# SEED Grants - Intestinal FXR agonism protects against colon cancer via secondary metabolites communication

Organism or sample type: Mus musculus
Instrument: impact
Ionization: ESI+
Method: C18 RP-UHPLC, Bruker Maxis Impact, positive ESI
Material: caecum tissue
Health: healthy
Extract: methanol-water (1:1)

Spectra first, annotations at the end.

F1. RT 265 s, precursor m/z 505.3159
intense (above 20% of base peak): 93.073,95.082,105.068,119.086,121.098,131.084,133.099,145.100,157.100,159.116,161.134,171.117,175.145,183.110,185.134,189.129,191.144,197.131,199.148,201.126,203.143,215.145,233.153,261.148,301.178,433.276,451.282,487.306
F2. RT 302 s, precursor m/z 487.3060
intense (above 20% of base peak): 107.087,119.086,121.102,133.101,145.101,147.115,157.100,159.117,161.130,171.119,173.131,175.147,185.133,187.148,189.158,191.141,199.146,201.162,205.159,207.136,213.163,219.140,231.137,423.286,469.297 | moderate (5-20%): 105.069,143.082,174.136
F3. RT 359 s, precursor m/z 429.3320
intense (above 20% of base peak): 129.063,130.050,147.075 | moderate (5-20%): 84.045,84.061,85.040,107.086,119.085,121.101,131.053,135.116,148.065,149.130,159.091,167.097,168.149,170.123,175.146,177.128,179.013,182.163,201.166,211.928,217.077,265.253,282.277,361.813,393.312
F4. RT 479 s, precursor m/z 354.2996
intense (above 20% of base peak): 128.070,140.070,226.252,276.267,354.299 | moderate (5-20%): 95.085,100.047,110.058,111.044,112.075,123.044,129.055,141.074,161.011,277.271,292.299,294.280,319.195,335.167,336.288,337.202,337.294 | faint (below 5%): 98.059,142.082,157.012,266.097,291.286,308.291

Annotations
F1 (505.3159): The ion is C29H45O7+.
Fragment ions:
m/z 451.282 C29H39O4+ (loss of 3 H2O)
m/z 301.178 C19H25O3+
m/z 261.148 C16H21O3+
m/z 233.153 C15H21O2+
m/z 203.143 C14H19O+
m/z 201.126 C14H17O+
m/z 199.148 C15H19+
m/z 197.131 C15H17+
m/z 171.117 C13H15+
m/z 159.116 C12H15+
m/z 157.100 C12H13+
m/z 145.100 C11H13+
m/z 119.086 C9H11+
Ranked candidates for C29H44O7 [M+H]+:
0.05 COC(=O)CCC(C)C1CCC2C3C(OC(C)=O)CC4CC(OC(C)=O)CCC4(C)C3CC(=O)C12C
0.04 COC(=O)CCC(C)C1CCC2C3C(OC(C)=O)CC4C(OC(C)=O)C(=O)CCC4(C)C3CCC12C
0.04 COC(=O)CCC(C)C1CCC2C3CCC4CC(OC(C)=O)CCC4(C)C3C(=O)C(OC(C)=O)C12C
0.87 not listed
F2 (487.3060): The ion is C29H43O6+.
Fragment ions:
m/z 423.286 C28H39O3+ (loss of CH2O2 + H2O)
m/z 231.137 C15H19O2+
m/z 213.163 C16H21+
m/z 205.159 C14H21O+
m/z 199.146 C15H19+
m/z 191.141 C13H19O+
m/z 187.148 C14H19+
m/z 185.133 C14H17+
m/z 175.147 C13H19+
m/z 173.131 C13H17+
m/z 159.117 C12H15+
m/z 157.100 C12H13+
m/z 145.101 C11H13+
m/z 133.101 C10H13+
m/z 119.086 C9H11+
m/z 105.069 C8H9+
F3 (429.3320): The ion is C23H45N2O5+.
Fragment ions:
m/z 177.128 C12H17O+
m/z 159.091 C10H11N2+
m/z 147.075 C5H11N2O3+
m/z 135.116 C10H15+
m/z 130.050 C5H8NO3+
m/z 121.101 C9H13+
m/z 119.085 C9H11+
m/z 107.086 C8H11+
F4 (354.2996): The ion is C21H40NO3+.
Fragment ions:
m/z 354.299 precursor
m/z 336.288 C21H38NO2+ (loss of H2O)
m/z 292.299 C20H38N+ (loss of CH2O3)
m/z 276.267 C19H34N+ (loss of C2H6O3)
m/z 226.252 C15H32N+ (loss of C6H8O3)
m/z 140.070 C7H10NO2+
m/z 128.070 C6H10NO2+
m/z 123.044 C7H7O2+
m/z 112.075 C6H10NO+
m/z 111.044 C6H7O2+
m/z 98.059 C5H8NO+
m/z 95.085 C7H11+
